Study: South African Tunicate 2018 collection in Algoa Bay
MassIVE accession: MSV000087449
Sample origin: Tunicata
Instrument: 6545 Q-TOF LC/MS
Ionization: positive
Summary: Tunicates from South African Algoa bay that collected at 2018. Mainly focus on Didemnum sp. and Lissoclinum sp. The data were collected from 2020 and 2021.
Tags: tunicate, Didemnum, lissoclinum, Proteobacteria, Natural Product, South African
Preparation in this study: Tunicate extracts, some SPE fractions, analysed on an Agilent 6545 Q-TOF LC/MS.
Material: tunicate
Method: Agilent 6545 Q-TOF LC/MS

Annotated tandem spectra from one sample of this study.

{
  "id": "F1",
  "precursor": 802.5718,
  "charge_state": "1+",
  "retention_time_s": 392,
  "peaks": [[57.0706, 0.03, "C4H9+"], [67.0532, 0.03, "C5H7+"], [72.0806, 0.16, "C4H10N+"], [86.0960, 0.13, "C5H12N+"], [146.9827, 0.07], [168.0765, 0.03], [184.0729, 0.36], [197.1255, 0.03], [202.0932, 0.02], [227.1744, 0.03], [233.1131, 0.02, "C12H18NaO3+"], [442.2743, 0.02], [619.5071, 0.05], [739.3398, 0.02], [743.4982, 0.15, "C42H73NaO7P+ (C3H9N lost)"], [744.5043, 0.10, "C42H74NaO7P+•"], [745.5165, 0.02], [778.3814, 0.02], [780.4069, 0.03], [794.3939, 0.04], [794.9030, 0.03], [802.5723, 1.00, "precursor"]]
}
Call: Composition C45H82NNaO7P+; not identified further. This ion alone may not settle the call.

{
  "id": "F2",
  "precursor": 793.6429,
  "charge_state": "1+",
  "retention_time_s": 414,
  "peaks": [[86.0963, 0.01], [124.9985, 0.01], [184.0734, 1.00, "C5H15NO4P+"], [185.0770, 0.04], [793.6415, 0.18, "precursor"]]
}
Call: Likely formula C43H86NO8P ([M+NH4]+, ion C43H90N2O8P+).

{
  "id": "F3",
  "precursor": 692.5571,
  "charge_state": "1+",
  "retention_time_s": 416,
  "peaks": [[133.0849, 0.04], [184.0121, 0.03], [184.0731, 1.00, "C5H15NO4P+"], [184.1525, 0.01], [185.0778, 0.06], [262.1836, 0.02], [290.8134, 0.04], [305.1930, 0.03], [368.1993, 0.02], [381.1792, 0.04], [426.1427, 0.04], [501.2488, 0.02], [508.4408, 0.02], [529.3004, 0.02], [614.2247, 0.02], [619.2732, 0.02], [674.4381, 0.03], [679.4185, 0.03], [685.4553, 0.02], [692.5566, 0.19, "precursor"]]
}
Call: Lipid: PC O-30:0 (C38H78NO7P, [M+H]+).

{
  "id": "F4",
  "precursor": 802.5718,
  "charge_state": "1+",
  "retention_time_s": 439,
  "peaks": [[71.0849, 0.03, "C5H11+"], [72.0805, 0.04, "C4H10N+"], [85.1013, 0.04, "C6H13+"], [86.0944, 0.04], [87.0992, 0.03], [100.0746, 0.05, "C5H10NO+"], [147.9858, 0.03], [168.0764, 0.03], [184.0731, 0.67], [196.0724, 0.07], [379.2576, 0.03], [619.5046, 0.07], [728.3479, 0.04], [739.3541, 0.05], [741.3853, 0.05], [743.4943, 0.26, "C42H73NaO7P+ (C3H9N lost)"], [744.5003, 0.13], [745.5023, 0.04], [747.4884, 0.06], [787.5894, 0.05], [795.3944, 0.05], [802.5706, 1.00, "precursor"]]
}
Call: Composition C45H82NNaO7P+; not identified further. Class: Glycerophospholipids. This ion alone may not settle the call.

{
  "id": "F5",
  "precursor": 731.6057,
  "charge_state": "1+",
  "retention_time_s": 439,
  "peaks": [[57.0700, 0.05, "C4H9+"], [60.0811, 0.11, "C3H10N+"], [71.0723, 0.02], [72.0797, 0.03], [83.0834, 0.02], [86.0968, 0.41, "C5H12N+"], [87.0997, 0.02], [89.0405, 0.03], [90.9734, 0.02], [95.0853, 0.05, "C7H11+"], [97.0048, 0.02], [104.1084, 0.04], [119.0856, 0.02], [123.0787, 0.02], [125.0009, 0.15], [126.0039, 0.02], [131.0874, 0.03], [159.1155, 0.03], [166.0621, 0.08, "C5H13NO3P+"], [184.0734, 1.00, "C5H15NO4P+"], [185.0742, 0.02], [233.1172, 0.02]]
}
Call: Fragments are those of a sphingomyelin. Mass fits SM 36:1;O2, C41H83N2O6P, as [M+H]+.

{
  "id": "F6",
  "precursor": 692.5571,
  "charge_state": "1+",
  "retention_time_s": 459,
  "peaks": [[86.0953, 0.03], [113.1236, 0.02], [136.0653, 0.01], [184.0725, 1.00, "C5H15NO4P+"], [185.0765, 0.12], [186.0750, 0.02], [200.1150, 0.04], [221.1411, 0.02], [227.1775, 0.04], [282.1573, 0.03], [301.2106, 0.02], [325.1404, 0.02], [393.2596, 0.03], [528.2973, 0.01], [602.3734, 0.02], [661.8967, 0.03], [662.5358, 0.03], [677.4355, 0.01], [679.4163, 0.02], [692.5544, 0.34, "precursor"]]
}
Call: ether phosphatidylcholine; PC O-30:0; C38H78NO7P; [M+H]+.

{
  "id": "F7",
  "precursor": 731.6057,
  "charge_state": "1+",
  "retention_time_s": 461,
  "peaks": [[57.0701, 0.03], [60.0809, 0.11, "C3H10N+"], [65.0391, 0.02], [69.0707, 0.04], [71.0719, 0.02], [83.0843, 0.03], [86.0965, 0.29, "C5H12N+"], [89.0574, 0.03], [91.0524, 0.02], [97.0280, 0.04], [104.1052, 0.03], [105.0709, 0.03], [124.9988, 0.12, "C2H6O4P+"], [133.0840, 0.02], [144.1027, 0.03], [147.0799, 0.02], [184.0732, 1.00, "C5H15NO4P+"], [185.0742, 0.02], [250.1323, 0.01]]
}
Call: Lipid: SM 36:1;O2 (C41H83N2O6P, [M+H]+).

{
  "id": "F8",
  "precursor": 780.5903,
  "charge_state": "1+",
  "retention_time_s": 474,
  "peaks": [[86.0963, 0.02], [104.1059, 0.02], [184.0731, 1.00, "C5H15NO4P+"], [185.0765, 0.06], [186.0759, 0.01], [196.0735, 0.04], [780.5899, 0.40, "precursor"]]
}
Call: Composition C45H83NO7P+; not identified further.

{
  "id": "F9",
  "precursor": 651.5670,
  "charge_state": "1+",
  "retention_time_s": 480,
  "peaks": [[57.0693, 0.02, "C4H9+"], [70.0655, 0.10, "C4H8N+"], [71.0677, 0.02], [87.0918, 0.02, "C4H11N2+"], [115.0862, 0.39, "C5H11N2O+"], [141.0648, 0.02, "C6H9N2O2+"], [265.2510, 0.02, "C18H33O+"], [333.2899, 0.03, "C21H37N2O+"], [351.3000, 0.33, "C21H39N2O2+"], [352.3000, 0.10, "C25H38N+"], [353.2866, 0.02], [369.3109, 0.27, "C21H41N2O3+"], [370.3138, 0.06], [387.3175, 0.02], [388.3248, 0.03], [397.3391, 0.02, "C23H45N2O3+"], [509.4533, 0.02, "C32H61O4+ (C7H14N2O lost)"], [633.5573, 0.06, "C39H73N2O4+ (H2O lost)"], [634.5571, 0.06], [635.5636, 0.02], [637.3001, 0.03], [651.5679, 1.00, "precursor"]]
}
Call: Likely formula C39H74N2O5 ([M+H]+, ion C39H75N2O5+).
Candidates for C39H74N2O5 [M+H]+, with the chance of each: CCCCCCCCC=CCCCCCCCC(=O)OC(CCCCCCCC)CCCCCCC(=O)NC(CCCN)C(=O)O, p=17%; CCCCCCCCC=CCCCCCCCC(=O)OC(CCCCCCCCCCCCC)CC(=O)NC(CCCN)C(=O)O (in silico), p=15%; other, p=68%

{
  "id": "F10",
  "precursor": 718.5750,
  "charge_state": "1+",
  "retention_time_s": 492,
  "peaks": [[80.9720, 0.03], [81.0716, 0.02], [86.0949, 0.03], [119.0591, 0.02], [184.0732, 1.00, "C5H15NO4P+"], [184.1525, 0.03], [185.0750, 0.07], [194.1505, 0.02], [203.1424, 0.01], [257.1135, 0.01], [357.2394, 0.03], [640.9631, 0.02], [649.4050, 0.02], [718.5770, 0.30, "precursor"]]
}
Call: [M+H]+ of PC O-32:1, C40H80NO7P (rule-based lipid annotation). Only the total of carbons and double bonds is known.

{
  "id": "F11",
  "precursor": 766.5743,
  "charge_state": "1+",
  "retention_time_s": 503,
  "peaks": [[60.0798, 0.01], [86.0963, 0.03], [159.1125, 0.01], [168.0781, 0.06, "C5H15NO3P+"], [184.0733, 1.00, "C5H15NO4P+"], [185.0773, 0.08], [766.5737, 0.11, "precursor"]]
}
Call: ether phosphatidylcholine; PC O-36:5; C44H80NO7P; [M+H]+.

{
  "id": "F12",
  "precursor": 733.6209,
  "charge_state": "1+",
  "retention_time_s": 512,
  "peaks": [[86.0974, 0.05], [89.0596, 0.02], [124.9979, 0.01], [184.0730, 1.00, "C5H15NO4P+"], [185.0776, 0.05], [186.0777, 0.01], [217.1943, 0.01], [240.1245, 0.01], [311.2545, 0.01], [578.5118, 0.01], [676.5494, 0.01], [733.6217, 0.12, "precursor"]]
}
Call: sphingomyelin; SM 36:0;O2; C41H85N2O6P; [M+H]+.

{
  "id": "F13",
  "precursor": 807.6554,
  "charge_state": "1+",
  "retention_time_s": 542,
  "peaks": [[86.0965, 0.02], [104.1061, 0.01], [168.0766, 0.01], [184.0733, 1.00, "C5H15NO4P+"], [185.0752, 0.09], [186.0781, 0.02], [196.0723, 0.03], [790.5729, 0.03], [791.5750, 0.01], [792.6072, 0.01], [807.6450, 0.17]]
}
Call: Composition C44H92N2O8P+; not identified further.

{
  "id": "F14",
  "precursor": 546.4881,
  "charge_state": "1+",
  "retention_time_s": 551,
  "peaks": [[60.0446, 0.38, "C2H6NO+"], [67.0545, 0.24, "C5H7+"], [69.0709, 0.22], [80.0613, 0.21], [81.0696, 0.71, "C6H9+"], [95.0842, 0.52, "C7H11+"], [110.1042, 0.20], [128.1077, 0.18], [136.1196, 0.14], [137.1316, 0.22, "C10H17+"], [145.1000, 0.17, "C11H13+"], [149.0949, 0.18, "C10H13O+"], [173.1313, 0.26, "C13H17+"], [243.2095, 0.27, "C18H27+"], [257.1877, 0.14, "C18H25O+"], [257.2256, 1.00, "C19H29+"], [258.2292, 0.24], [260.2325, 0.18], [272.2529, 0.25], [275.2385, 0.28], [286.2745, 0.35, "C17H36NO2+"], [528.4787, 0.18, "C35H62NO2+ (H2O lost)"]]
}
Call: Best ion formula, uncertain: C35H64NO3+.

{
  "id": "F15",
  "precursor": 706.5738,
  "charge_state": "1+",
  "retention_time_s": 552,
  "peaks": [[96.0832, 0.03], [133.1000, 0.04], [159.1135, 0.02], [184.0729, 1.00, "C5H15NO4P+"], [186.0766, 0.02], [243.2099, 0.06, "C18H27+"], [257.2277, 0.05], [260.2347, 0.04], [274.2489, 0.02], [275.2411, 0.02], [286.2722, 0.05, "C17H36NO2+"], [298.2745, 0.02], [309.3044, 0.02], [343.1906, 0.03], [368.3201, 0.03], [528.4756, 0.07], [529.4816, 0.03], [530.4907, 0.02], [546.4860, 0.09], [547.4938, 0.02], [661.4515, 0.02], [706.5744, 0.42, "precursor"]]
}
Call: [M+H]+ of PC O-31:0, C39H80NO7P (rule-based lipid annotation).

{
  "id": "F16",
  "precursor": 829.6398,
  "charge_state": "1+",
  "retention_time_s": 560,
  "peaks": [[86.0956, 0.15, "C5H12N+"], [146.9804, 0.06], [184.0730, 0.52], [185.0735, 0.03], [196.0716, 0.11], [334.1434, 0.03], [438.3047, 0.05], [481.3364, 0.07], [548.3082, 0.03], [646.5743, 0.10], [687.5112, 0.02], [770.5237, 0.04], [770.5657, 0.19, "C41H82NNaO8P+ (C3H9N lost)"], [771.4941, 0.03], [771.5792, 0.10], [773.4850, 0.08], [773.6223, 0.02], [774.4909, 0.07], [774.5355, 0.03], [814.7386, 0.04], [815.2095, 0.04], [829.6378, 1.00, "precursor"]]
}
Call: Composition C44H91N2NaO8P+; not identified further. This ion alone may not settle the call.

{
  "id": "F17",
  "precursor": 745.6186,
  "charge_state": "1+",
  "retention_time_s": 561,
  "peaks": [[60.0804, 0.08, "C3H10N+"], [69.0694, 0.02], [79.0547, 0.05, "C6H7+"], [81.0685, 0.02], [85.0292, 0.03], [85.1020, 0.03], [86.0960, 0.34, "C5H12N+"], [87.0992, 0.06], [89.0571, 0.03], [98.9833, 0.07, "H4O4P+"], [107.0837, 0.02], [121.1021, 0.02], [124.9987, 0.21], [131.0850, 0.03], [149.1297, 0.03], [166.0619, 0.02], [171.1160, 0.02], [178.0830, 0.03], [184.0737, 1.00, "C5H15NO4P+"], [186.0730, 0.05], [265.2731, 0.02], [390.2752, 0.02]]
}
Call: Fragments are those of a sphingomyelin. Mass fits SM 37:1;O2, C42H85N2O6P, as [M+H]+.

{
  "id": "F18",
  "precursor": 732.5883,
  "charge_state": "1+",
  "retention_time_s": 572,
  "peaks": [[69.0707, 0.02], [85.0279, 0.02], [104.1051, 0.02], [123.1157, 0.03], [124.9990, 0.04], [184.0730, 1.00, "C5H15NO4P+"], [185.0767, 0.07], [300.2917, 0.01], [311.1990, 0.03], [496.3388, 0.02], [578.5185, 0.02], [732.5912, 0.14, "precursor"]]
}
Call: ether phosphatidylcholine; PC O-33:1; C41H82NO7P; [M+H]+.

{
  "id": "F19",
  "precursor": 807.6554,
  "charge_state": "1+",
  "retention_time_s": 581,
  "peaks": [[146.9804, 0.01], [183.0932, 0.02], [184.0735, 1.00, "C5H15NO4P+"], [185.0756, 0.03], [186.0770, 0.01], [196.0719, 0.02], [433.2336, 0.02], [790.5668, 0.02], [792.5793, 0.01], [792.6066, 0.01], [807.6548, 0.26, "precursor"]]
}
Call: Composition C44H92N2O8P+; not identified further.

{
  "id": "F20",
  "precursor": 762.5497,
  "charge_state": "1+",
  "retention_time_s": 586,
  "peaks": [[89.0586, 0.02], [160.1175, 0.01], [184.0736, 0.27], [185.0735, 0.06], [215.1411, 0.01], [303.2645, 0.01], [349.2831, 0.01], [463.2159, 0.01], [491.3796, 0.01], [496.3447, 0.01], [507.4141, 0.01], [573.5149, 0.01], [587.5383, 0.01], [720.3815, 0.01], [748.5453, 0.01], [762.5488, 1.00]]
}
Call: No confident match or formula.

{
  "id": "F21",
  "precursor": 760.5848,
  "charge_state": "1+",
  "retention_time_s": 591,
  "peaks": [[60.0792, 0.01], [70.0646, 0.03], [79.9877, 0.02], [86.0983, 0.01], [131.0684, 0.02], [184.0734, 1.00, "C5H15NO4P+"], [185.0763, 0.04], [265.1644, 0.03], [363.7973, 0.01], [701.3963, 0.02], [760.5851, 0.39, "precursor"]]
}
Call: [M+H]+ of PC 34:1, C42H82NO8P (rule-based lipid annotation).

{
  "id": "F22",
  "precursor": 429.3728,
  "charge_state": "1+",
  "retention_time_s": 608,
  "peaks": [[57.0706, 0.20, "C4H9+"], [69.0707, 0.09], [71.0861, 0.27, "C5H11+"], [83.0848, 0.10, "C6H11+"], [85.0654, 0.15, "C5H9O+"], [87.0441, 0.14, "C4H7O2+"], [107.0869, 0.14], [109.1016, 0.08, "C8H13+"], [119.0845, 0.11, "C9H11+"], [137.1296, 0.09], [138.0993, 0.09], [163.1103, 0.73, "C11H15O+"], [165.0912, 1.00, "C10H13O2+"], [166.0910, 0.12], [167.0944, 0.20], [175.1093, 0.15], [177.1254, 0.11], [205.1206, 0.14, "C13H17O2+"], [219.1395, 0.08], [233.1490, 0.08], [311.2929, 0.10, "C20H39O2+ (C9H10 lost)"], [429.3742, 0.29, "precursor"]]
}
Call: Composition C29H49O2+; not identified further.

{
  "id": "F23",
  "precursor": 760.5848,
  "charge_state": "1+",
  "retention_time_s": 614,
  "peaks": [[55.0548, 0.10, "C4H7+"], [57.0699, 0.08, "C4H9+"], [60.0443, 0.10, "C2H6NO+"], [69.0704, 0.10, "C5H9+"], [86.0974, 0.13], [90.0527, 0.08], [124.9990, 0.09, "C2H6O4P+"], [149.1307, 0.04], [184.0736, 1.00, "C5H15NO4P+"], [185.0735, 0.06], [186.0154, 0.04, "C3H9NO6P+"], [264.2284, 0.06], [265.2503, 0.17, "C18H33O+"], [282.2791, 0.13, "C18H36NO+"], [283.1669, 0.03], [300.2888, 0.06, "C18H38NO2+"], [301.2927, 0.05], [401.3019, 0.05, "C26H41O3+"], [534.5249, 0.05, "C35H68NO2+"], [562.4504, 0.06], [583.5450, 0.05, "C40H71O2+ (C2H12NO6P lost)"], [724.5101, 0.06]]
}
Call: Fragments are those of a phosphatidylcholine. Mass fits PC 34:1, C42H82NO8P, as [M+H]+.

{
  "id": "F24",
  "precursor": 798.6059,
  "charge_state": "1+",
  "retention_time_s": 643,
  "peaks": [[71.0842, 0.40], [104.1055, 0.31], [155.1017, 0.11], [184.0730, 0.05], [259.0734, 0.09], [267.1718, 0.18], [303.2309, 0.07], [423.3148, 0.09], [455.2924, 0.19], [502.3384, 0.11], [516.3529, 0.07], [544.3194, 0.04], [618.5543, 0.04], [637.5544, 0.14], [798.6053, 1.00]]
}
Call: No annotation.

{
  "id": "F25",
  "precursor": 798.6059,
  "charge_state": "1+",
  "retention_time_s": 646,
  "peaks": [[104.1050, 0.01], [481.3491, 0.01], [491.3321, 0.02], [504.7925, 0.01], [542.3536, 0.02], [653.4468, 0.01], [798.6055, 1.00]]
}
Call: Not annotated.
